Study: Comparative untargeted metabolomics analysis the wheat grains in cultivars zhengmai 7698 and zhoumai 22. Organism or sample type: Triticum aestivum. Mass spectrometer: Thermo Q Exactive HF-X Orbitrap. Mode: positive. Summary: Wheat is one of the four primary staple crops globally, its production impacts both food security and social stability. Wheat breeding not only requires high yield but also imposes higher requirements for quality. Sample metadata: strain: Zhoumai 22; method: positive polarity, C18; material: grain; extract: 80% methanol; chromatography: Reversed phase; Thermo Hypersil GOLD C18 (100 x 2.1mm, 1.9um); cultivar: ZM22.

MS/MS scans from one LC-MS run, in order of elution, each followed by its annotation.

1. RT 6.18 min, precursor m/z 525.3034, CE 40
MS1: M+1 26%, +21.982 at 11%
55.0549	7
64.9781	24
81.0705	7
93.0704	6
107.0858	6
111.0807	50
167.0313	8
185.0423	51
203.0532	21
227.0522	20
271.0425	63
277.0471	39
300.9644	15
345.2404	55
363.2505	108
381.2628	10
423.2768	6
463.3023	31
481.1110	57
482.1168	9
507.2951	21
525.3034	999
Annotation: Ion C26H46NaO9+, likely [M+Na]+ of C26H46O9; structure open.
Peak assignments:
- 525.3034 precursor
- 507.2951 C26H44NaO8+ loss of H2O
- 463.3023 C25H44NaO6+ loss of CH2O3
- 423.2768 C24H39O6+
- 363.2505 C20H36NaO4+
- 345.2404 C20H34NaO3+
- 271.0425 C9H12NaO8+
- 227.0522 C8H12NaO6+
- 203.0532 C6H12NaO6+
- 185.0423 C6H10NaO5+
- 167.0313 C6H8NaO4+
- 111.0807 C7H11O+
- 107.0858 C8H11+
- 93.0704 C7H9+
- 81.0705 C6H9+
- 55.0549 C4H7+

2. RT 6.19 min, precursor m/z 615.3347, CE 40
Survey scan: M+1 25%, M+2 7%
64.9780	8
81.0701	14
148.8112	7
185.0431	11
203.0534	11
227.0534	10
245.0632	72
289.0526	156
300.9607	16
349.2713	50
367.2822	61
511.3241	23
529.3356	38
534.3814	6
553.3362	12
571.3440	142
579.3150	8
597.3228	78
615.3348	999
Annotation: Ion C29H52NaO12+, likely [M+Na]+ of C29H52O12; structure open.
Peak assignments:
- 615.3348 precursor
- 571.3440 C28H52NaO10+ loss of CO2
- 553.3362 C28H50NaO9+ loss of CH2O3
- 529.3356 C26H50NaO9+ loss of C3H2O3
- 511.3241 C26H48NaO8+
- 367.2822 C20H40NaO4+
- 349.2713 C20H38NaO3+
- 289.0526 C9H14NaO9+
- 245.0632 C8H14NaO7+
- 227.0534 C8H12NaO6+
- 203.0534 C6H12NaO6+
- 185.0431 C6H10NaO5+
- 81.0701 C6H9+

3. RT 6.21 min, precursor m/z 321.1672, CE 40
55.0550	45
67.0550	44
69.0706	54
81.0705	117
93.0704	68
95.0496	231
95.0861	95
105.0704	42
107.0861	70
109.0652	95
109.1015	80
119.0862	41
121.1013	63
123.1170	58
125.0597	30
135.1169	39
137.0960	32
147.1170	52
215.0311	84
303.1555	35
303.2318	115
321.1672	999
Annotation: Ion C16H26NaO5+, likely [M+Na]+ of C16H26O5; structure open.
Peak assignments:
- 321.1672 precursor
- 147.1170 C11H15+
- 137.0960 C9H13O+
- 135.1169 C10H15+
- 125.0597 C7H9O2+
- 123.1170 C9H15+
- 121.1013 C9H13+
- 119.0862 C9H11+
- 109.1015 C8H13+
- 109.0652 C7H9O+
- 107.0861 C8H11+
- 105.0704 C8H9+
- 95.0861 C7H11+
- 95.0496 C6H7O+
- 93.0704 C7H9+
- 81.0705 C6H9+
- 69.0706 C5H9+
- 67.0550 C5H7+
- 55.0550 C4H7+

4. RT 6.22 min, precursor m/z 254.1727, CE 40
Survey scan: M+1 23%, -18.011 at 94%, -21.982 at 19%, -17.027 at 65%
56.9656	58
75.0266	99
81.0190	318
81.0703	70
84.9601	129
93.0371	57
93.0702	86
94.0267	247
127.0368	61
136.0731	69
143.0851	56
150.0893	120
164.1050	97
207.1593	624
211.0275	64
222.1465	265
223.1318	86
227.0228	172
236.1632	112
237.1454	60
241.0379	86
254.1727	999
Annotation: The ion is C12H25NNaO3+. This ion alone may not settle the call.
Peak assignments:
- 254.1727 precursor
- 236.1632 C12H23NNaO2+ loss of H2O
- 223.1318 C11H20NaO3+ loss of CH5N
- 222.1465 C11H21NNaO2+ loss of CH4O
- 164.1050 C8H15NNaO+ loss of C4H10O2
- 150.0893 C7H13NNaO+
- 136.0731 C6H11NNaO+
- 127.0368 C4H8NaO3+
- 94.0267 C3H5NNaO+
- 93.0702 C7H9+
- 81.0703 C6H9+

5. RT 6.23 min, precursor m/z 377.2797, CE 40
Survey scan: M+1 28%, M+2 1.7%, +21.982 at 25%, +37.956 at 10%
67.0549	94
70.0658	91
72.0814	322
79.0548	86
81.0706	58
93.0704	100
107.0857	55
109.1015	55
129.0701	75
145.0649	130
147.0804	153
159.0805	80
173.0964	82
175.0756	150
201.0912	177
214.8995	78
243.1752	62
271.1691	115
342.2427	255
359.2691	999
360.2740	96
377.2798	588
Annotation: The ion is C22H37N2O3+.
Peak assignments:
- 377.2798 precursor
- 359.2691 C22H35N2O2+ loss of H2O
- 342.2427 C22H32NO2+ loss of H2O + NH3
- 243.1752 C17H23O+
- 201.0912 C13H13O2+
- 175.0756 C11H11O2+
- 173.0964 C12H13O+
- 159.0805 C11H11O+
- 147.0804 C10H11O+
- 145.0649 C10H9O+
- 129.0701 C10H9+
- 109.1015 C8H13+
- 107.0857 C8H11+
- 93.0704 C7H9+
- 81.0706 C6H9+
- 79.0548 C6H7+
- 72.0814 C4H10N+
- 70.0658 C4H8N+
- 67.0549 C5H7+

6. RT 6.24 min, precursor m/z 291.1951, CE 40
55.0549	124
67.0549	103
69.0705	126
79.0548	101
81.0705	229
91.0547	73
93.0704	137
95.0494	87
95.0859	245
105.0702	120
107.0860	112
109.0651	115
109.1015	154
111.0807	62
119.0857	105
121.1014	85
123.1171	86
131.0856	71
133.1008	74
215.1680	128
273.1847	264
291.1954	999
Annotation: The ion is C18H27O3+.
Peak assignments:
- 291.1954 precursor
- 273.1847 C18H25O2+ loss of H2O
- 133.1008 C10H13+
- 131.0856 C10H11+
- 123.1171 C9H15+
- 121.1014 C9H13+
- 119.0857 C9H11+
- 111.0807 C7H11O+
- 109.1015 C8H13+
- 109.0651 C7H9O+
- 107.0860 C8H11+
- 105.0702 C8H9+
- 95.0859 C7H11+
- 95.0494 C6H7O+
- 93.0704 C7H9+
- 91.0547 C7H7+
- 81.0705 C6H9+
- 79.0548 C6H7+
- 69.0705 C5H9+
- 67.0549 C5H7+
- 55.0549 C4H7+

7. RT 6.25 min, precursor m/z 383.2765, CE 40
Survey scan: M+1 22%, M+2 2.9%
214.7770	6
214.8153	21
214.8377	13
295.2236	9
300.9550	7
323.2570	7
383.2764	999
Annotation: No confident match or formula.

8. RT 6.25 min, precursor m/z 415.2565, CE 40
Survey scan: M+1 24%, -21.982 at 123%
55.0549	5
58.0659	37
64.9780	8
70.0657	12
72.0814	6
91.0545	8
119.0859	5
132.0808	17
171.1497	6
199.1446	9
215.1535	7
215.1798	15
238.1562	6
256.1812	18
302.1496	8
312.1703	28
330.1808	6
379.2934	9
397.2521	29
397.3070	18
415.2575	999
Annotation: The ion is C22H36N2NaO4+. This ion alone may not settle the call.
Peak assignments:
- 415.2575 precursor
- 330.1808 C18H27NaO4+•
- 312.1703 C18H25NaO3+•
- 302.1496 C16H23NaO4+•
- 256.1812 C16H25NaO+•
- 238.1562 C15H21NNa+
- 215.1798 C16H23+
- 215.1535 C12H20N2Na+
- 199.1446 C10H19N2O2+
- 171.1497 C9H19N2O+
- 132.0808 C9H10N+
- 119.0859 C9H11+
- 91.0545 C7H7+
- 72.0814 C4H10N+
- 70.0657 C4H8N+
- 58.0659 C3H8N+
- 55.0549 C4H7+

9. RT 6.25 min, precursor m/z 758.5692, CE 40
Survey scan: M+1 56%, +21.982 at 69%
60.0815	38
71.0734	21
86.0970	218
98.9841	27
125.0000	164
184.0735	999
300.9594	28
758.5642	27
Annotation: PC 34:2, C42H80NO8P, [M+H]+; phosphatidylcholine by its class-specific fragments. Sum composition; the individual chains are not resolved.
Peak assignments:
- 758.5642 precursor
- 184.0735 C5H15NO4P+
- 125.0000 C2H6O4P+
- 86.0970 C5H12N+

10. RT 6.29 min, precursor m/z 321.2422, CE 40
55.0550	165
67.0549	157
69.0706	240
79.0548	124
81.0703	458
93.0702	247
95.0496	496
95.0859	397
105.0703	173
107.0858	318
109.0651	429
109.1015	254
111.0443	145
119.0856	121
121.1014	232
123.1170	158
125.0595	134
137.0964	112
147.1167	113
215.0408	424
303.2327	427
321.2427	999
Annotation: The ion is C20H33O3+.
Peak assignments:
- 321.2427 precursor
- 303.2327 C20H31O2+ loss of H2O
- 147.1167 C11H15+
- 137.0964 C9H13O+
- 125.0595 C7H9O2+
- 123.1170 C9H15+
- 121.1014 C9H13+
- 119.0856 C9H11+
- 111.0443 C6H7O2+
- 109.1015 C8H13+
- 109.0651 C7H9O+
- 107.0858 C8H11+
- 105.0703 C8H9+
- 95.0859 C7H11+
- 95.0496 C6H7O+
- 93.0702 C7H9+
- 81.0703 C6H9+
- 79.0548 C6H7+
- 69.0706 C5H9+
- 67.0549 C5H7+
- 55.0550 C4H7+

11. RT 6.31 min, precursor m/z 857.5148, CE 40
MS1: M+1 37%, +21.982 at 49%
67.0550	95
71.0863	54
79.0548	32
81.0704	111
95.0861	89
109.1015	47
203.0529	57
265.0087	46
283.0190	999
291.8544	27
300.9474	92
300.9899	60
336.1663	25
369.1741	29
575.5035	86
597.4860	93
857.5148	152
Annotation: Ion C43H79NaO13P+, likely [M+Na]+ of C43H79O13P; structure open. Likely class: Glycerophospholipids.
Peak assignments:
- 857.5148 precursor
- 283.0190 C6H13NaO9P+
- 265.0087 C6H11NaO8P+
- 203.0529 C6H12NaO6+
- 109.1015 C8H13+
- 95.0861 C7H11+
- 81.0704 C6H9+
- 71.0863 C5H11+
- 67.0550 C5H7+

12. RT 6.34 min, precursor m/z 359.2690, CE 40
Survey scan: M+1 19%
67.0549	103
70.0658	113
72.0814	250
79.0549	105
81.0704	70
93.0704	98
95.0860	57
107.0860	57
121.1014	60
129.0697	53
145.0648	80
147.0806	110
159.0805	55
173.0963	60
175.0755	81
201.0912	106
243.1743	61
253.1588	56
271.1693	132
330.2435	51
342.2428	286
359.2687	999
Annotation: Tentative composition C22H35N2O2+.
Peak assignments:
- 359.2687 precursor
- 342.2428 C22H32NO2+ loss of NH3
- 330.2435 C21H32NO2+ loss of CH3N
- 271.1693 C18H23O2+ loss of C4H12N2
- 243.1743 C17H23O+
- 201.0912 C13H13O2+
- 175.0755 C11H11O2+
- 173.0963 C12H13O+
- 159.0805 C11H11O+
- 147.0806 C10H11O+
- 145.0648 C10H9O+
- 129.0697 C10H9+
- 121.1014 C9H13+
- 107.0860 C8H11+
- 95.0860 C7H11+
- 93.0704 C7H9+
- 81.0704 C6H9+
- 79.0549 C6H7+
- 72.0814 C4H10N+
- 70.0658 C4H8N+
- 67.0549 C5H7+
